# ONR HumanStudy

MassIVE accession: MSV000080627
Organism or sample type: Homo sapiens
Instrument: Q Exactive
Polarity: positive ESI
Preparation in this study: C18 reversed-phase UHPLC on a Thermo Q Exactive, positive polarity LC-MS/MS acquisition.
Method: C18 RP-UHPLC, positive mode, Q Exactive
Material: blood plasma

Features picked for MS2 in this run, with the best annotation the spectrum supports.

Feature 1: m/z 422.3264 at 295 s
55.055, 1.9% / 60.081, 25.1% = C3H10N+ / 67.054, 15.0% = C5H7+ / 69.071, 6.4% = C5H9+ / 79.054, 1.7% / 81.070, 23.4% = C6H9+ / 85.028, 100.0% = C4H5O2+ / 86.032, 2.4% /
86.097, 5.1% = C5H12N+ / 93.071, 2.4% / 95.085, 21.9% = C7H11+ / 96.089, 1.5% / 107.086, 2.0% / 109.101, 12.3% = C8H13+ / 121.102, 1.8% / 123.118, 6.2% /
135.118, 2.3% / 144.103, 4.2% / 145.102, 1.6% / 149.134, 1.5% / 184.073, 12.4% = C9H12O4+• / 422.326, 69.3% = precursor
Assignment: Composition C25H44NO4+; not identified further.

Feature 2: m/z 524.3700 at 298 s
60.081, 5.4% = C3H10N+ / 67.054, 8.7% = C5H7+ / 79.054, 8.2% = C6H7+ / 81.070, 7.0% = C6H9+ / 86.096, 19.1% = C5H12N+ / 91.054, 7.3% = C7H7+ / 93.070, 7.3% = C7H9+ / 95.085, 7.6% = C7H11+ /
104.107, 69.4% = C5H14NO+ / 105.070, 6.3% = C8H9+ / 105.111, 3.8% / 107.086, 5.1% = C8H11+ / 119.087, 4.2% / 120.967, 5.4% = C2H2O4P+ / 125.000, 6.3% = C2H6O4P+ / 131.086, 4.9% = C10H11+ /
164.010, 4.2% = C4H7NO4P+ / 184.073, 100.0% = C5H15NO4P+ / 185.077, 8.6% / 385.273, 25.2% = C18H42O6P+ / 506.369, 3.8% / 524.372, 12.4% = precursor
Assignment: lysophosphatidylcholine; LPC 18:0; C26H54NO7P; [M+H]+.

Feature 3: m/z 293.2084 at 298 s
67.054, 31.5% = C5H7+ / 81.070, 57.4% = C6H9+ / 91.054, 28.8% = C7H7+ / 93.070, 28.6% = C7H9+ / 95.085, 33.3% = C7H11+ / 107.085, 22.2% = C8H11+ / 119.085, 25.0% = C9H11+ / 121.101, 29.1% = C9H13+ /
131.085, 20.7% = C10H11+ / 132.066, 31.4% / 133.101, 38.4% = C10H13+ / 135.117, 28.5% = C10H15+ / 145.101, 21.8% = C11H13+ / 147.117, 22.7% = C11H15+ / 159.117, 30.2% = C12H15+ / 160.060, 44.3% /
163.114, 24.9% / 177.127, 22.8% = C12H17O+ / 257.190, 20.1% = C18H25O+ / 275.200, 100.0% = C18H27O2+ / 276.203, 27.4% / 293.210, 64.2% = precursor
Assignment: Composition C18H29O3+; not identified further.
